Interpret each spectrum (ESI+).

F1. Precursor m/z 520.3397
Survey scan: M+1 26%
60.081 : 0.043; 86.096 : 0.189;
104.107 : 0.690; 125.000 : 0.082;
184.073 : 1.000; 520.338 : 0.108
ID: Lipid: LPC 18:2 (C26H50NO7P, [M+H]+). Double-bond position and branching are not determined. Elutes at 5.7 min. CE 35.
Peaks: 60.081 C3H10N+; 86.096 C5H12N+; 104.107 C5H14NO+; 125.000 C2H6O4P+; 184.073 C5H15NO4P+; 520.338 C26H51NO7P+ (precursor)

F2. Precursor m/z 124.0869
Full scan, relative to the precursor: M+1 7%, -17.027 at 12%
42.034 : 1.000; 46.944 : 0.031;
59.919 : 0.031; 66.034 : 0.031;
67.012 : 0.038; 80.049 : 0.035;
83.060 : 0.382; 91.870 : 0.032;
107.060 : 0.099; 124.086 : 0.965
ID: Ion formula C6H10N3+; adduct and structure open. Confidence 1.00. Elutes at 5.7 min. CE 35.
Peaks: 42.034 C2H4N+ (C4H6N2 lost); 83.060 C4H7N2+ (C2H3N lost); 107.060 C6H7N2+ (NH3 lost); 124.086 C6H10N3+ (precursor)

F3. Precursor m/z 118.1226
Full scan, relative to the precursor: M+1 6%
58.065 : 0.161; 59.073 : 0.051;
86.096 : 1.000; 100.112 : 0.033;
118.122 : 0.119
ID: Ion formula C6H16NO+; adduct and structure open. Confidence 1.00. Elutes at 5.7 min. CE 35.
Peaks: 58.065 C3H8N+ (C3H8O lost); 86.096 C5H12N+ (CH4O lost); 118.122 C6H16NO+ (precursor)

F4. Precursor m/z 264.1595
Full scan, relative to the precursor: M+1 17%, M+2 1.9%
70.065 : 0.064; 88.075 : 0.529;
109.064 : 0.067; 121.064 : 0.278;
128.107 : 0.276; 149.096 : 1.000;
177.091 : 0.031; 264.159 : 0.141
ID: Ion formula C15H22NO3+; adduct and structure open. Class: Organooxygen compounds. Confidence 1.00. Elutes at 5.7 min. CE 35.
Peaks: 70.065 C4H8N+; 88.075 C4H10NO+; 109.064 C7H9O+; 121.064 C8H9O+; 128.107 C7H14NO+; 149.096 C10H13O+; 264.159 C15H22NO3+ (precursor)

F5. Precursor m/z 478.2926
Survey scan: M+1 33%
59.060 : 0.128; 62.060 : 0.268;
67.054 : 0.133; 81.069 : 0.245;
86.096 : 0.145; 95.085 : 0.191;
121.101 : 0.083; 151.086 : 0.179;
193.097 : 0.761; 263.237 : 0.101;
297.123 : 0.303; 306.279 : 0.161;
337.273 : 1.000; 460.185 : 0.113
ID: Level 3: LPE 18:2 | C23H44NO7P | [M+H]+. The chain is known only by its carbons and double bonds. Elutes at 5.7 min. CE 35.
Peaks: 62.060 C2H8NO+; 67.054 C5H7+; 81.069 C6H9+; 95.085 C7H11+; 121.101 C9H13+; 263.237 C18H31O+; 306.279 C20H36NO+; 337.273 C21H37O3+

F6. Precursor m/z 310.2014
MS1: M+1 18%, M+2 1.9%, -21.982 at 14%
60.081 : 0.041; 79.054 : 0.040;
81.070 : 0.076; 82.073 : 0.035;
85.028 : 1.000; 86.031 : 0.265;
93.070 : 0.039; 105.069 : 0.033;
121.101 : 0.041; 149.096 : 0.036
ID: Ion formula C17H28NO4+; adduct and structure open. Class: Fatty Acyls. Confidence 0.95. Elutes at 5.7 min. CE 35.
Peaks: 60.081 C3H10N+; 81.070 C6H9+; 85.028 C4H5O2+; 121.101 C9H13+

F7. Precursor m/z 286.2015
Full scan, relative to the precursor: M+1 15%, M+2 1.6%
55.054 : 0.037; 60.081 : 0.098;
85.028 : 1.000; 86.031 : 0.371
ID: Ion formula C15H28NO4+; adduct and structure open. Class: Fatty Acyls. Confidence 1.00. Elutes at 5.7 min. CE 35.
Peaks: 60.081 C3H10N+; 85.028 C4H5O2+

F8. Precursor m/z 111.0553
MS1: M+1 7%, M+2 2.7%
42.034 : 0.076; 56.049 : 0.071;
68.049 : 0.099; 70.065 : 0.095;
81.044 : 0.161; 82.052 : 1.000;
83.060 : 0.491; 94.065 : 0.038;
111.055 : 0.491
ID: Ion formula C5H7N2O+; adduct and structure open. Class: Azoles. May be an in-source fragment. Confidence 1.00. Elutes at 5.7 min. CE 35.
Peaks: 42.034 C2H4N+ (C3H3NO lost); 56.049 C3H6N+ (C2HNO lost); 68.049 C4H6N+ (HNCO lost); 81.044 C4H5N2+ (CH2O lost); 83.060 C4H7N2+ (CO lost); 111.055 C5H7N2O+ (precursor)

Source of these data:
Source: Homo sapiens
Mass spectrometer: Thermo Orbitrap Fusion Lumos Tribrid
Sample metadata: clinical group: leukemia, short-term responder to CD19 CAR T therapy; time: day 28 after CAR T infusion; treatment: CD19 CAR T cell therapy; method: HILIC positive; material: bone marrow serum; sample source: Bone marrow serum
Title: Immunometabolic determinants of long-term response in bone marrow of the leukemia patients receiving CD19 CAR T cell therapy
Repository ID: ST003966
